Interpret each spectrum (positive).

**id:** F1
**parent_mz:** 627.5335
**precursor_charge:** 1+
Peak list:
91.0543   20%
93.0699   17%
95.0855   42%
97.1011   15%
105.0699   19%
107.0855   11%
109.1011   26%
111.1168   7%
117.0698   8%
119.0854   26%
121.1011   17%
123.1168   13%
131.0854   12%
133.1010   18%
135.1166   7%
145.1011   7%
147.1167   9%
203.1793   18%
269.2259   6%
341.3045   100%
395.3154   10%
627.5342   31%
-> C41H71O4+; most likely C41H72O5 as [M+H-H2O]+. No structure assigned. Eluted at 3997 s.
Assigned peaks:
- 91.0543: C7H7+
- 93.0699: C7H9+
- 95.0855: C7H11+
- 97.1011: C7H13+
- 105.0699: C8H9+
- 107.0855: C8H11+
- 109.1011: C8H13+
- 111.1168: C8H15+
- 117.0698: C9H9+
- 119.0854: C9H11+
- 121.1011: C9H13+
- 123.1168: C9H15+
- 131.0854: C10H11+
- 133.1010: C10H13+
- 135.1166: C10H15+
- 145.1011: C11H13+
- 147.1167: C11H15+
- 203.1793: C15H23+
- 269.2259: C20H29+
- 341.3045: C21H41O3+
- 395.3154: C24H43O4+
- 627.5342: C41H71O4+ precursor

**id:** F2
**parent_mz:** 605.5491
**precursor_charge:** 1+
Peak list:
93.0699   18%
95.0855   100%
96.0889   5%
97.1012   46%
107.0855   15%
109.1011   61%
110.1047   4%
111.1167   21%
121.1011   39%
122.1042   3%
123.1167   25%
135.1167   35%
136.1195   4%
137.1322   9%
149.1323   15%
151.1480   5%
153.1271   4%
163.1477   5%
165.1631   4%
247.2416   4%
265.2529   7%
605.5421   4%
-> C39H73O4+; most likely C39H74O5 as [M+H-H2O]+. No structure assigned. Likely class: Glycerolipids. Eluted at 4000 s.
Assigned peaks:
- 93.0699: C7H9+
- 95.0855: C7H11+
- 97.1012: C7H13+
- 107.0855: C8H11+
- 109.1011: C8H13+
- 111.1167: C8H15+
- 121.1011: C9H13+
- 123.1167: C9H15+
- 135.1167: C10H15+
- 137.1322: C10H17+
- 149.1323: C11H17+
- 151.1480: C11H19+
- 163.1477: C12H19+
- 247.2416: C18H31+
- 265.2529: C18H33O+

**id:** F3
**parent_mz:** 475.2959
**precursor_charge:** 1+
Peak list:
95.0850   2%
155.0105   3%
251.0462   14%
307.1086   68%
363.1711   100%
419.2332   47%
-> C28H44O4P+; most likely C28H43O4P as [M+H]+. No structure assigned. Likely class: Organic phosphoric acids and derivatives. Eluted at 4016 s.
Assigned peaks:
- 251.0462: C12H12O4P+
- 307.1086: C16H20O4P+ (C12H24 lost)
- 363.1711: C20H28O4P+ (C8H16 lost)
- 419.2332: C24H36O4P+ (C4H8 lost)
Ranked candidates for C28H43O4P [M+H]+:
- bis(2,4-ditert-butylphenyl) hydrogen phosphate, CC(C)(C)c1ccc(OP(=O)(O)Oc2ccc(C(C)(C)C)cc2C(C)(C)C)c(C(C)(C)C)c1: 36%
- other: 64%

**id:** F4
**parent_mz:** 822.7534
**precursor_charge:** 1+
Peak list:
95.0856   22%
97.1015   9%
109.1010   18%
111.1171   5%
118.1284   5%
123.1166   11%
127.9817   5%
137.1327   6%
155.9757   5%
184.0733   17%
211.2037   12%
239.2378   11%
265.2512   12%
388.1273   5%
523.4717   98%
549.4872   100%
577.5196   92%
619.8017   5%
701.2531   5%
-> Lipid: TG 48:1 (C51H96O6, [M+NH4]+). Eluted at 4040 s.
Assigned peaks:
- 95.0856: C7H11+
- 97.1015: C7H13+
- 109.1010: C8H13+
- 111.1171: C8H15+
- 123.1166: C9H15+
- 137.1327: C10H17+
- 239.2378: C16H31O+
- 265.2512: C18H33O+
- 523.4717: C33H63O4+
- 549.4872: C35H65O4+
- 577.5196: C37H69O4+

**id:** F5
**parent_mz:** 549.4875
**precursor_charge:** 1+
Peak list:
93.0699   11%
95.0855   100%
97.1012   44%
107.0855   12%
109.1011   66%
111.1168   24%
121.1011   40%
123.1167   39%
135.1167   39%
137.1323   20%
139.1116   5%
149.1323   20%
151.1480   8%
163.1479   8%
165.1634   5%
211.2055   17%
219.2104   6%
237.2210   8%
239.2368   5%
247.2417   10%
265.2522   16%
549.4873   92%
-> C35H65O4+; most likely C35H66O5 as [M+H-H2O]+. No structure assigned. Likely class: Glycerolipids. Eluted at 4044 s.
Assigned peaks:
- 93.0699: C7H9+
- 95.0855: C7H11+
- 97.1012: C7H13+
- 107.0855: C8H11+
- 109.1011: C8H13+
- 111.1168: C8H15+
- 121.1011: C9H13+
- 123.1167: C9H15+
- 135.1167: C10H15+
- 137.1323: C10H17+
- 139.1116: C9H15O+
- 149.1323: C11H17+
- 151.1480: C11H19+
- 163.1479: C12H19+
- 165.1634: C12H21+
- 211.2055: C14H27O+
- 219.2104: C16H27+
- 237.2210: C16H29O+
- 239.2368: C16H31O+
- 247.2417: C18H31+
- 265.2522: C18H33O+
- 549.4873: C35H65O4+ precursor

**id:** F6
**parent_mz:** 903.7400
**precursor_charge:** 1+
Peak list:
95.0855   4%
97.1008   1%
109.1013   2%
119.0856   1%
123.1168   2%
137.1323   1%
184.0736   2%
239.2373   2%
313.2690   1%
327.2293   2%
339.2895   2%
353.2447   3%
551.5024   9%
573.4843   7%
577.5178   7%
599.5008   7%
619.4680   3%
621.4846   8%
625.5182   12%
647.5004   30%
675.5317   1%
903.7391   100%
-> Ion formula probably C57H100NaO6+. Eluted at 4046 s.
Assigned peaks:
- 95.0855: C7H11+
- 109.1013: C8H13+
- 123.1168: C9H15+
- 239.2373: C16H31O+
- 327.2293: C20H32NaO2+
- 339.2895: C21H39O3+
- 353.2447: C22H34NaO2+
- 619.4680: C39H64NaO4+
- 647.5004: C41H68NaO4+
- 675.5317: C43H72NaO4+
- 903.7391: C57H100NaO6+ precursor

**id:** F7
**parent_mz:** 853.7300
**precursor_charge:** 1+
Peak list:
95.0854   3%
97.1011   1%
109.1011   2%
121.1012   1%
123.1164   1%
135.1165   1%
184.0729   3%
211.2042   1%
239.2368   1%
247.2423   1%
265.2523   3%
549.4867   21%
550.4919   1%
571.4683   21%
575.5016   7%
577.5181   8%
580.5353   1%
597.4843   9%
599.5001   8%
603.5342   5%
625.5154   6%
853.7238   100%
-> C53H98NaO6+; most likely C53H98O6 as [M+Na]+. No structure assigned. Likely class: Glycerolipids. Eluted at 4047 s.
Assigned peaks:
- 95.0854: C7H11+
- 97.1011: C7H13+
- 109.1011: C8H13+
- 121.1012: C9H13+
- 123.1164: C9H15+
- 135.1165: C10H15+
- 184.0729: C9H12O4+•
- 239.2368: C16H31O+
- 247.2423: C18H31+
- 265.2523: C18H33O+
- 571.4683: C35H64NaO4+
- 597.4843: C37H66NaO4+
- 625.5154: C39H70NaO4+
- 853.7238: C53H98NaO6+ precursor

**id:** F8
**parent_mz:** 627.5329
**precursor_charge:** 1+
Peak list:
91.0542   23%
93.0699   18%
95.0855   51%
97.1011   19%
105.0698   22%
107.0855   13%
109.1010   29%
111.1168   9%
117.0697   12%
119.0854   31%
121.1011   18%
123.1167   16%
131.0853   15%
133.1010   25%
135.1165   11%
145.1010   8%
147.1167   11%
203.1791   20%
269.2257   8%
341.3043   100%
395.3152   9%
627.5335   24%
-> C41H71O4+; most likely C41H72O5 as [M+H-H2O]+. No structure assigned. Likely class: Glycerolipids. Eluted at 4061 s.
Assigned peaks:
- 91.0542: C7H7+
- 93.0699: C7H9+
- 95.0855: C7H11+
- 97.1011: C7H13+
- 105.0698: C8H9+
- 107.0855: C8H11+
- 109.1010: C8H13+
- 111.1168: C8H15+
- 117.0697: C9H9+
- 119.0854: C9H11+
- 121.1011: C9H13+
- 123.1167: C9H15+
- 131.0853: C10H11+
- 133.1010: C10H13+
- 135.1165: C10H15+
- 145.1010: C11H13+
- 147.1167: C11H15+
- 203.1791: C15H23+
- 269.2257: C20H29+
- 341.3043: C21H41O3+
- 395.3152: C24H43O4+
- 627.5335: C41H71O4+ precursor

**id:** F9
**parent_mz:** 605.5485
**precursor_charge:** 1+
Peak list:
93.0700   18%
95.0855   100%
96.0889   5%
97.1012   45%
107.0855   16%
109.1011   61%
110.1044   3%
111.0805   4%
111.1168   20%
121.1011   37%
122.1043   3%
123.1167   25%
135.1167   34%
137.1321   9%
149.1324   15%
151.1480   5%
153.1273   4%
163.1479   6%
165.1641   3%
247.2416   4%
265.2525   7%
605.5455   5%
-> C39H73O4+; most likely C39H74O5 as [M+H-H2O]+. No structure assigned. Eluted at 4075 s.
Assigned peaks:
- 93.0700: C7H9+
- 95.0855: C7H11+
- 97.1012: C7H13+
- 107.0855: C8H11+
- 109.1011: C8H13+
- 111.1168: C8H15+
- 121.1011: C9H13+
- 123.1167: C9H15+
- 135.1167: C10H15+
- 137.1321: C10H17+
- 149.1324: C11H17+
- 151.1480: C11H19+
- 163.1479: C12H19+
- 247.2416: C18H31+
- 265.2525: C18H33O+
- 605.5455: C39H73O4+ precursor

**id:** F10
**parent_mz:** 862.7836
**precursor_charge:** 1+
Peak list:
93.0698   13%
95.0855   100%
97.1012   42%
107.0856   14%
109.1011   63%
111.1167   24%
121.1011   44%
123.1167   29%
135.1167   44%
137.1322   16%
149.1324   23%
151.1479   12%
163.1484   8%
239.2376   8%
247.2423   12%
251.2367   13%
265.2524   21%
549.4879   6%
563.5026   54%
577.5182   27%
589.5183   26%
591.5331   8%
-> [M+NH4]+ of TG 51:2, C54H100O6 (rule-based lipid annotation). Sum composition; the individual chains are not resolved. Eluted at 4084 s.
Assigned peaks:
- 93.0698: C7H9+
- 95.0855: C7H11+
- 97.1012: C7H13+
- 107.0856: C8H11+
- 109.1011: C8H13+
- 111.1167: C8H15+
- 121.1011: C9H13+
- 123.1167: C9H15+
- 135.1167: C10H15+
- 137.1322: C10H17+
- 149.1324: C11H17+
- 151.1479: C11H19+
- 163.1484: C12H19+
- 239.2376: C16H31O+
- 247.2423: C18H31+
- 251.2367: C17H31O+
- 265.2524: C18H33O+
- 549.4879: C35H65O4+
- 563.5026: C36H67O4+
- 577.5182: C37H69O4+
- 589.5183: C38H69O4+
- 591.5331: C38H71O4+

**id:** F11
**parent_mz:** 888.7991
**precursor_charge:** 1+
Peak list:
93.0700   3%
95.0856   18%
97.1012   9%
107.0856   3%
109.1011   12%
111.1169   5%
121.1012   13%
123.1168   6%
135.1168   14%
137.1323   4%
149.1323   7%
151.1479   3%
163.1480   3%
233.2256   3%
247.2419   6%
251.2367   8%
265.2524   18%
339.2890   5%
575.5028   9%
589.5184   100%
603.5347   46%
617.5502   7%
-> [M+NH4]+ of TG 53:3, C56H102O6 (rule-based lipid annotation). Sum composition; the individual chains are not resolved. Eluted at 4085 s.
Assigned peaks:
- 95.0856: C7H11+
- 97.1012: C7H13+
- 109.1011: C8H13+
- 111.1169: C8H15+
- 121.1012: C9H13+
- 123.1168: C9H15+
- 135.1168: C10H15+
- 149.1323: C11H17+
- 247.2419: C18H31+
- 251.2367: C17H31O+
- 265.2524: C18H33O+
- 339.2890: C21H39O3+
- 575.5028: C37H67O4+
- 589.5184: C38H69O4+
- 603.5347: C39H71O4+
- 617.5502: C40H73O4+

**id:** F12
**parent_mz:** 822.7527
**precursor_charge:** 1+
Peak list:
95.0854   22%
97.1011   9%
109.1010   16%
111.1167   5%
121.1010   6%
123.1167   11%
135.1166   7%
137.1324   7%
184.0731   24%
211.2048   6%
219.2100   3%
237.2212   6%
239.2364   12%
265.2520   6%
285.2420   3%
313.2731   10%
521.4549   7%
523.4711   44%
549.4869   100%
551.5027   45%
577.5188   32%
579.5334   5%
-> triacylglycerol; TG 48:1; C51H96O6; [M+NH4]+. Eluted at 4101 s.
Assigned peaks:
- 95.0854: C7H11+
- 97.1011: C7H13+
- 109.1010: C8H13+
- 111.1167: C8H15+
- 121.1010: C9H13+
- 123.1167: C9H15+
- 135.1166: C10H15+
- 137.1324: C10H17+
- 211.2048: C14H27O+
- 237.2212: C16H29O+
- 239.2364: C16H31O+
- 265.2520: C18H33O+
- 313.2731: C19H37O3+
- 521.4549: C33H61O4+
- 523.4711: C33H63O4+
- 549.4869: C35H65O4+
- 551.5027: C35H67O4+
- 577.5188: C37H69O4+
- 579.5334: C37H71O4+

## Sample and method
Organism or sample type: Homo sapiens
Instrument: LTQ Orbitrap Velos
Preparation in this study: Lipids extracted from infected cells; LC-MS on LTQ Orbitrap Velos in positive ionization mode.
Strain: 2B4
Treatment: icSARS-CoV delta ORF6 mutant infection
Method: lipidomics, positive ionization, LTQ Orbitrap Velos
Material: cells
Dose: MOI 5
Time: 0 h post-infection
Data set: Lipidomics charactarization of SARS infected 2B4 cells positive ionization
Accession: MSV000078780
